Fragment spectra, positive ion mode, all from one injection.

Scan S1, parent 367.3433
S >33% | 72.0810 [C4H10N+], 126.1277 [C8H16N+], 208.1697 [C13H22NO+], 350.3168 [C21H40N3O+], 367.3432 [precursor]
M 8-33% | 136.0618, 204.1244, 205.1278, 279.2427 [C17H31N2O+], 296.2691 [C17H34N3O+]
Interpretation: Tentative composition C21H43N4O+. Elutes at 7.8 min.

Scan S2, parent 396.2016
S >33% | 84.0809 [C5H10N+], 396.2017 [precursor]
M 8-33% | 91.0542 [C7H7+], 144.1019 [C7H14NO2+]
W <8% | 288.1436
Interpretation: Tentative composition C20H30NO7+. Elutes at 7.8 min.

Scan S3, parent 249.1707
S >33% | 105.0335 [C7H5O+], 175.1230 [C11H15N2+], 176.1070 [C11H14NO+], 249.1709 [precursor]
M 8-33% | 72.0810 [C4H10N+], 129.1022 [C6H13N2O+], 134.0600 [C8H8NO+], 193.1335 [C11H17N2O+], 218.1289 [C12H16N3O+], 232.1444 [C13H18N3O+]
Interpretation: Composition C13H21N4O+; not identified further. Class: Benzene and substituted derivatives. Elutes at 7.8 min.

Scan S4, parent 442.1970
S >33% | 119.0729 [C8H9N+•], 269.1281 [C16H17N2O2+], 315.1332 [C17H19N2O4+]
M 8-33% | 72.0810 [C4H10N+], 134.0600 [C8H8NO+], 252.1016 [C16H14NO2+], 254.1173 [C16H16NO2+], 298.1067 [C17H16NO4+], 414.2022 [C22H28N3O5+]
W <8% | 369.1807 [C21H25N2O4+]
Interpretation: Ion C23H28N3O6+, likely [M+H]+ of C23H27N3O6; structure open. Class: Carboxylic acids and derivatives. Elutes at 7.9 min.
Structure candidates for C23H27N3O6 [M+H]+, most likely first: 17% CC(C)C1NC(=O)C(N)Cc2ccc(O)c(c2)Oc2ccc(cc2)CC(C(=O)O)NC1=O (in silico); 83% none of these

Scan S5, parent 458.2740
S >33% | 84.0809 [C5H10N+], 458.2751 [precursor]
M 8-33% | 79.0544 [C6H7+], 93.0699 [C7H9+], 107.0855 [C8H11+], 135.1168 [C10H15+], 144.1019 [C7H14NO2+], 306.1541 [C13H24NO7+]
W <8% | 180.0878, 288.1433 [C13H22NO6+]
Interpretation: Tentative composition C23H40NO8+. Elutes at 7.9 min.

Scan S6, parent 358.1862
S >33% | 236.1281 [C13H18NO3+], 308.1486 [C16H22NO5+], 340.1758 [C17H26NO6+], 358.1861 [precursor]
M 8-33% | 190.1226 [C12H16NO+], 268.1541 [C14H22NO4+], 326.1596 [C16H24NO6+]
W <8% | 93.0701 [C7H9+], 162.1278 [C11H16N+], 180.0655 [C9H10NO3+]
Interpretation: Tentative composition C17H28NO7+. Elutes at 7.9 min.

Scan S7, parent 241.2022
S >33% | 168.1384 [C10H18NO+], 241.2026 [precursor]
M 8-33% | 72.0810 [C4H10N+], 114.0914 [C6H12NO+], 126.0914 [C7H12NO+], 129.1022 [C6H13N2O+], 167.1543 [C10H19N2+], 185.1648 [C10H21N2O+], 210.1601 [C11H20N3O+], 224.1761 [C12H22N3O+]
Interpretation: Ion C12H25N4O+, likely [M+H]+ of C12H24N4O; structure open. Elutes at 7.9 min.

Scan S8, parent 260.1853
S >33% | 260.1858 [precursor]
M 8-33% | 86.0602 [C4H8NO+], 87.0441 [C4H7O2+], 98.0601 [C5H8NO+], 156.1385 [C9H18NO+], 224.1647 [C13H22NO2+]
W <8% | 176.0336, 185.0387, 196.1697 [C12H22NO+], 198.1490 [C11H20NO2+]
Interpretation: Composition C13H26NO4+; not identified further. Class: Carboxylic acids and derivatives. Elutes at 7.9 min.

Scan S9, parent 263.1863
S >33% | 189.1386 [C12H17N2+], 190.1226 [C12H16NO+], 263.1864 [precursor]
M 8-33% | 72.0810 [C4H10N+], 91.0542 [C7H7+], 120.0808 [C8H10N+], 129.1021 [C6H13N2O+], 207.1492 [C12H19N2O+], 232.1443 [C13H18N3O+], 246.1602 [C14H20N3O+]
Interpretation: Ion C14H23N4O+, likely [M+H]+ of C14H22N4O; structure open. Class: Benzene and substituted derivatives. Elutes at 7.9 min.

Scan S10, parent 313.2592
S >33% | 313.2591 [precursor]
M 8-33% | 72.0811 [C4H10N+], 109.1012 [C8H13+], 221.2014 [C14H25N2+], 222.1855 [C14H24NO+], 240.1960 [C14H26NO2+]
W <8% | 114.1026 [C5H12N3+], 123.1168 [C9H15+], 128.1182 [C6H14N3+], 239.2121 [C14H27N2O+]
Interpretation: C16H33N4O2+ fits the precursor and fragments; [M+H]+ of C16H32N4O2. Structure not assigned. Elutes at 8.1 min.

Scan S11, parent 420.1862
S >33% | 83.0493 [C5H7O+], 176.0918 [C7H14NO4+], 258.1334 [C12H20NO5+]
M 8-33% | 85.0285 [C4H5O2+], 91.0543 [C7H7+], 97.0285 [C5H5O2+], 100.0393 [C4H6NO2+], 158.0812 [C7H12NO3+], 240.1230 [C12H18NO4+]
W <8% | 73.0287 [C3H5O2+]
Interpretation: Composition C18H30NO10+; not identified further. Elutes at 8.1 min.

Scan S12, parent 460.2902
S >33% | 84.0809 [C5H10N+]
M 8-33% | 144.1020 [C7H14NO2+], 442.2803 [C23H40NO7+], 460.2914 [precursor]
W <8% | 81.0700 [C6H9+], 82.0653, 95.0856, 288.1438 [C13H22NO6+], 306.1542 [C13H24NO7+]
Interpretation: Formula C23H41NO8 ([M+H]+), rings plus double bonds: 4. No structure assigned. Elutes at 8.1 min.

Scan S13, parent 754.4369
S >33% | 84.0809 [C5H10N+], 85.0285 [C4H5O2+], 157.1014 [C12H13+], 253.1950 [C19H25+], 736.4275 [C39H62NO12+]
M 8-33% | 97.0285 [C5H5O2+], 127.0389 [C6H7O3+], 131.0856 [C10H11+], 271.2054 [C19H27O+], 754.4400 [precursor]
Interpretation: Ion C39H64NO13+, likely [M+H]+ of C39H63NO13; structure open. Class: Steroids and steroid derivatives. Elutes at 8.2 min.
Structure candidates for C39H63NO13 [M+H]+, most likely first: 13% CC1CNC2(OC3CC4C5CC=C6CC(OC7OC(CO)C(OC8OC(CO)C(O)C(O)C8O)C(O)C7O)CCC6(C)C5CCC4(C)C3C2C)C(O)C1 (in silico); 87% none of these

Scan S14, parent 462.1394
S >33% | 124.0393 [C6H6NO2+], 145.0284 [C9H5O2+], 177.0546 [C10H9O3+]
M 8-33% | 117.0334 [C8H5O+]
W <8% | 81.0337, 84.0809 [C5H10N+], 149.0599, 321.0967 [C16H17O7+], 339.1074
Interpretation: Composition C22H24NO10+; not identified further. Class: Cinnamic acids and derivatives. Elutes at 8.2 min.

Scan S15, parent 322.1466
S >33% | 322.1470 [precursor]
M 8-33% | 132.0113 [C4H6NO2S+], 142.0864 [C7H12NO2+], 150.0372 [C8H8NS+], 160.0970 [C7H14NO3+], 162.0372 [C9H8NS+], 176.0530 [C10H10NS+], 208.0428 [C10H10NO2S+], 276.1415 [C16H22NOS+], 304.1360 [C17H22NO2S+]
Interpretation: Composition C17H24NO3S+; not identified further. Class: Carboxylic acids and derivatives. Elutes at 8.2 min.

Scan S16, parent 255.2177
S >33% | 182.1540 [C11H20NO+], 255.2176 [precursor]
M 8-33% | 72.0810 [C4H10N+], 114.1026 [C5H12N3+], 129.1022 [C6H13N2O+], 140.1069 [C8H14NO+], 181.1699 [C11H21N2+], 199.1804 [C11H23N2O+], 224.1758 [C12H22N3O+], 238.1914 [C13H24N3O+]
Interpretation: Composition C13H27N4O+; not identified further. Elutes at 8.2 min.

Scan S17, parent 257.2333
S >33% | 184.1696 [C11H22NO+], 257.2335 [precursor]
M 8-33% | 72.0810 [C4H10N+], 95.0855 [C7H11+], 114.1026 [C5H12N3+], 129.1022 [C6H13N2O+], 183.1856 [C11H23N2+], 201.1960 [C11H25N2O+], 226.1915 [C12H24N3O+], 240.2080 [C13H26N3O+]
Interpretation: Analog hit: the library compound | CCCCCCC(=O)NCCCCN=C(N)N | [M+H]+ | delta +14.0157 | +CH2. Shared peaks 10, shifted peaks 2. Likely C13H28N4O, observed as [M+H]+. Reads as one more CH2 (methylated form or homolog). Treat the relationship as a lead only. Elutes at 8.3 min.

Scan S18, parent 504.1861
S >33% | 145.0284 [C9H5O2+], 177.0546 [C10H9O3+]
M 8-33% | 175.0754 [C11H11O2+], 218.0813 [C12H12NO3+], 342.1338 [C19H20NO5+]
W <8% | 117.0334 [C8H5O+], 137.0597, 149.0597
Interpretation: Tentative composition C25H30NO10+. Elutes at 8.3 min.

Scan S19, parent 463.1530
S >33% | 145.0284 [C9H5O2+], 177.0547 [C10H9O3+]
M 8-33% | 218.0814 [C12H12NO3+], 342.1338 [C19H20NO5+]
W <8% | 117.0335 [C8H5O+], 149.0598, 175.0754 [C11H11O2+]
Interpretation: Ion C22H27N2O7S+, likely [M+H]+ of C22H26N2O7S; structure open. Class: Carboxylic acids and derivatives. Elutes at 8.4 min.
Structure candidates for C22H26N2O7S [M+H]+, most likely first: 14% COc1cc(C=CC(=O)NCC(SCC(N)C(=O)O)c2ccc(O)c(OC)c2)ccc1O (in silico); 86% none of these

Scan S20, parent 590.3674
S >33% | 140.1069 [C8H14NO+], 157.1013 [C12H13+], 253.1949 [C19H25+], 572.3555
M 8-33% | 85.0285 [C4H5O2+], 91.0390 [C3H7O3+], 147.1168 [C11H15+], 159.1169 [C12H15+], 161.1326 [C12H17+], 271.2054 [C19H27O+]
Interpretation: Ion C33H52NO8+, likely [M+H]+ of C33H51NO8; structure open. Class: Steroids and steroid derivatives. Elutes at 8.4 min.

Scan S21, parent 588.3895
S >33% | 134.0964 [C9H12N+], 136.1120 [C9H14N+], 588.3900 [precursor]
M 8-33% | 161.1325 [C12H17+], 255.2106 [C19H27+], 570.3790 [C34H52NO6+]
W <8% | 85.0284 [C4H5O2+], 97.0285 [C5H5O2+], 147.1167 [C11H15+], 159.1168 [C12H15+]
Interpretation: Composition C34H54NO7+; not identified further. Elutes at 8.5 min.

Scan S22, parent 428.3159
S >33% | 140.1070 [C8H14NO+], 157.1013 [C12H13+], 253.1950 [C19H25+], 271.2054 [C19H27O+], 410.3038 [C27H40NO2+], 428.3155 [precursor]
M 8-33% | 121.1011 [C9H13+], 145.1012 [C11H13+], 147.1168 [C11H15+], 159.1169 [C12H15+]
Interpretation: Level 3: related to the [M+H]+ ion of Solasodine, CC1CCC2(NC1)OC1CC3C4CC=C5CC(O)CCC5(C)C4CCC3(C)C1C2C, with +O -H2 (+13.9793 Da). (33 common, 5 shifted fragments) Likely C27H41NO3, observed as [M+H]+. Most simply CH2 oxidized to a carbonyl, position undetermined. The link is tentative. Elutes at 8.5 min.

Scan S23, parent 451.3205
S >33% | 95.0855, 107.0855 [C8H11+], 119.0855 [C9H11+], 133.1012 [C10H13+], 145.1012 [C11H13+], 159.1169 [C12H15+], 173.1326 [C13H17+], 187.1481 [C14H19+], 405.3154 [C29H41O+], 451.3154 [precursor]
Interpretation: Putatively Dysolenticin B (C30H42O3, [M+H]+): CC(C)=CC1C=C(C2CCC3(C)C4=CCC5C(C)(C)C(=O)CCC5(C)C4CCC23C)C(=O)O1. Compound class: Lipids and lipid-like molecules > Prenol lipids. Elutes at 8.8 min.

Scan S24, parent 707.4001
S >33% | 97.0284 [C5H5O2+], 415.3207 [C27H43O3+]
M 8-33% | 73.0286 [C3H5O2+], 109.1012 [C8H13+], 125.0961 [C8H13O+], 213.1638 [C16H21+], 215.1795 [C16H23+], 271.2053 [C19H27O+], 397.3105 [C27H41O2+], 707.3992 [precursor]
Interpretation: Composition C38H59O12+; not identified further. Elutes at 8.8 min.

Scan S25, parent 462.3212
S >33% | 462.3213 [precursor]
M 8-33% | 273.1845 [C18H25O2+], 301.1791 [C19H25O3+], 444.3108 [C27H42NO4+]
W <8% | 70.0654 [C4H8N+], 124.1121 [C8H14N+], 126.1277 [C8H16N+], 237.1636 [C18H21+], 255.1740 [C18H23O+], 283.1684
Interpretation: Composition C27H44NO5+; not identified further. Class: Steroids and steroid derivatives. Elutes at 8.8 min.

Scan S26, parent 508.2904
S >33% | 84.0809 [C5H10N+]
M 8-33% | 144.1019 [C7H14NO2+], 508.2906 [precursor]
W <8% | 82.0653, 91.0542, 115.0543, 288.1439 [C13H22NO6+], 306.1541 [C13H24NO7+]
Interpretation: Precursor ion composition C27H42NO8+; no structure assigned. Elutes at 8.8 min.

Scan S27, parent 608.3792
S >33% | 156.1021 [C8H14NO2+], 176.1071 [C11H14NO+], 255.2108 [C19H27+], 572.3588 [C33H50NO7+], 608.3800 [precursor]
M 8-33% | 128.1070 [C7H14NO+], 154.0864 [C8H12NO2+], 161.1327 [C12H17+], 164.1072 [C10H14NO+], 590.3695 [C33H52NO8+]
Interpretation: Composition C33H54NO9+; not identified further. Class: Steroids and steroid derivatives. Elutes at 8.8 min.

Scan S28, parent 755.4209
S >33% | 81.0700 [C6H9+], 85.0285 [C4H5O2+], 139.1117 [C9H15O+], 413.3052 [C27H41O3+], 431.3139 [C27H43O4+]
M 8-33% | 97.0285 [C5H5O2+], 127.0390 [C6H7O3+], 157.1013 [C12H13+], 213.1638 [C16H21+], 395.2946 [C27H39O2+]
Interpretation: Composition C39H63O14+; not identified further. Class: Steroids and steroid derivatives. Elutes at 8.8 min.
Structure candidates for C39H62O14 [M+H]+, most likely first: 21% CC(CCC(=O)C(C)C1C(=O)CC2C3CC=C4CC(OC5OC(CO)C(O)C(O)C5O)CCC4(C)C3CCC21C)COC1OC(CO)C(O)C(O)C1O; 4% CC1CCC2(OC1)OC1CC3C4CC=C5CC(OC6OC(CO)C(OC7OC(CO)C(O)C(O)C7O)C(O)C6O)CCC5(C)C4CCC3(C)C1(O)C2C; 3% Pamaqueside, CC1CCC2(OC1)OC1CC3C4CCC5CC(OC6OC(CO)C(OC7OC(CO)C(O)C(O)C7O)C(O)C6O)CCC5(C)C4C(=O)CC3(C)C1C2C; 72% none of these

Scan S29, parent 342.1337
S >33% | 175.0391 [C10H7O3+], 207.0653 [C11H11O4+]
M 8-33% | 91.0543 [C7H7+], 119.0492 [C8H7O+], 147.0441 [C9H7O2+], 177.0546 [C10H9O3+]
W <8% | 145.0284 [C9H5O2+], 145.0650 [C10H9O+], 203.1796, 342.1334 [precursor]
Interpretation: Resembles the [M+H-H2O]+ spectrum of N-trans-Feruloyloctopamine (COc1cc(C=CC(=O)NCC(O)c2ccc(O)cc2)ccc1O, m/z 312.1230); the precursor differs by +CH2O. 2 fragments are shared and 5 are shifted. That gives C19H20NO5+. Treat the relationship as a lead only. Elutes at 8.8 min.

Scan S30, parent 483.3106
S >33% | 95.0855 [C7H11+], 105.0699 [C8H9+], 119.0855 [C9H11+], 145.1011 [C11H13+], 159.1169 [C12H15+], 173.1324 [C13H17+], 175.1481 [C13H19+], 187.1481 [C14H19+], 205.1587 [C14H21O+], 219.1382 [C14H19O2+]
Interpretation: Composition C30H43O5+; not identified further. Elutes at 8.9 min.

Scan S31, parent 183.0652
S >33% | 95.0491 [C6H7O+], 123.0440 [C7H7O2+]
M 8-33% | 140.0468 [C7H8O3+•], 155.0703 [C8H11O3+]
W <8% | 98.9841, 100.1121, 105.0447, 123.0801, 125.0234 [C6H5O3+], 183.0654 [precursor]
Interpretation: Syringaldehyde, C9H10O4, [M+H]+, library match (level 2). SMILES COc1cc(C=O)cc(OC)c1O. Compound class: Phenols. Elutes at 8.9 min.

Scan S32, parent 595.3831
S >33% | 161.1325 [C12H17+], 255.2106 [C19H27+], 273.2209 [C19H29O+], 433.3312 [C27H45O4+]
M 8-33% | 85.0285 [C4H5O2+], 145.1011 [C11H13+], 147.1168 [C11H15+], 159.1169 [C12H15+], 415.3207 [C27H43O3+], 577.3922
Interpretation: Ion C33H55O9+, likely [M+H]+ of C33H54O9; structure open. Class: Steroids and steroid derivatives. Elutes at 9.0 min.

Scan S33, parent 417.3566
S >33% | 417.3559 [precursor]
M 8-33% | 161.1325 [C12H17+], 162.1359, 167.0703, 399.3456 [C24H47O4+]
W <8% | 147.1167 [C11H15+], 173.0597, 181.0495, 256.2139, 274.2242
Interpretation: C24H49O5+ fits the precursor and fragments; [M+H]+ of C24H48O5. Structure not assigned. Elutes at 9.1 min.

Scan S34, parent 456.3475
S >33% | 114.0913 [C6H12NO+], 157.1012 [C12H13+], 253.1949 [C19H25+], 271.2052 [C19H27O+]
M 8-33% | 109.1011 [C8H13+], 121.1011, 133.1011, 147.1167, 159.1168 [C12H15+], 456.3475 [precursor]
Interpretation: C29H45NO3, [M+H]+: N-Acetylsolasodine or an isomer (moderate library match). CC(=O)N1CC(C)CCC12OC1CC3C4CC=C5CC(O)CCC5(C)C4CCC3(C)C1C2C The isomer O-Acetylsolasodine (CC(=O)OC1CCC2(C)C(=CCC3C2CCC2(C)C3CC3OC4(CCC(C)CN4)C(C)C32)C1) fits about as well. Belongs to Lipids and lipid-like molecules / Steroids and steroid derivatives. Elutes at 9.1 min.

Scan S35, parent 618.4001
S >33% | 114.0914 [C6H12NO+], 157.1013 [C12H13+], 253.1950 [C19H25+], 271.2053 [C19H27O+]
M 8-33% | 85.0285 [C4H5O2+], 109.1012 [C8H13+], 121.1012 [C9H13+], 147.1168 [C11H15+], 159.1169 [C12H15+], 186.1491 [C10H20NO2+]
Interpretation: Ion C35H56NO8+, likely [M+H]+ of C35H55NO8; structure open. Class: Steroids and steroid derivatives. Elutes at 9.2 min.
Structure candidates for C35H55NO8 [M+H]+, most likely first: 21% CC(=O)N1CC(C)CCC12OC1CC3C4CC=C5CC(OC6OC(CO)C(O)C(O)C6O)CCC5(C)C4CCC3(C)C1C2C (in silico); 79% none of these

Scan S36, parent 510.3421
S >33% | 136.0757 [C8H10NO+], 248.1644 [C15H22NO2+]
M 8-33% | 109.1012 [C8H13+], 121.0648 [C8H9O+], 135.0678 [C8H9NO+•], 173.1173 [C9H17O3+], 230.1540 [C15H20NO+], 266.1748 [C15H24NO3+], 293.2106 [C18H29O3+], 492.3321 [C28H46NO6+]
Interpretation: Composition C28H48NO7+; not identified further. Elutes at 9.2 min.

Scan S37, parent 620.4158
S >33% | 114.0914 [C6H12NO+], 161.1326 [C12H17+], 255.2106 [C19H27+], 273.2209 [C19H29O+], 435.2741 [C25H39O6+]
M 8-33% | 85.0285 [C4H5O2+], 145.1012 [C11H13+], 147.1168 [C11H15+], 159.1169 [C12H15+], 173.1325 [C13H17+]
Interpretation: Ion C35H58NO8+, likely [M+H]+ of C35H57NO8; structure open. Class: Steroids and steroid derivatives. Elutes at 9.2 min.
Structure candidates for C35H57NO8 [M+H]+, most likely first: 18% CC(=O)N1CC(C)CCC12OC1CC3C4CCC5CC(OC6OC(CO)C(O)C(O)C6O)CCC5(C)C4CCC3(C)C1C2C (in silico); 82% none of these

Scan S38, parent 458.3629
S >33% | 114.0913 [C6H12NO+], 161.1325 [C12H17+], 273.2209 [C19H29O+]
M 8-33% | 147.1168 [C11H15+], 159.1169 [C12H15+], 255.2106 [C19H27+], 458.3626 [precursor]
W <8% | 105.0699 [C8H9+], 107.0855 [C8H11+], 173.1326 [C13H17+]
Interpretation: Ion C29H48NO3+, likely [M+H]+ of C29H47NO3; structure open. Class: Steroids and steroid derivatives. Elutes at 9.2 min.
Structure candidates for C29H47NO3 [M+H]+, most likely first: 53% CC(=O)N1CC(C)CCC12OC1CC3C4CCC5CC(O)CCC5(C)C4CCC3(C)C1C2C; 7% CC(=O)NCC(C)CCC1=C(C)C2C(CC3C4CCC5CC(O)CCC5(C)C4CCC32C)O1; 6% CC(=O)OC1CCC2(C)C(CCC3C2CCC2(C)C3CC3OC4(CCC(C)CN4)C(C)C32)C1; 34% none of these

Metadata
Organism: Solanum lycopersicum
Acquired on: Q Exactive
This injection: material: Roots; extract: methanol-water (1:1); method: Scherzo column, positive ESI, Q Exactive
Data set: Tomato Endophyte Positive Mode
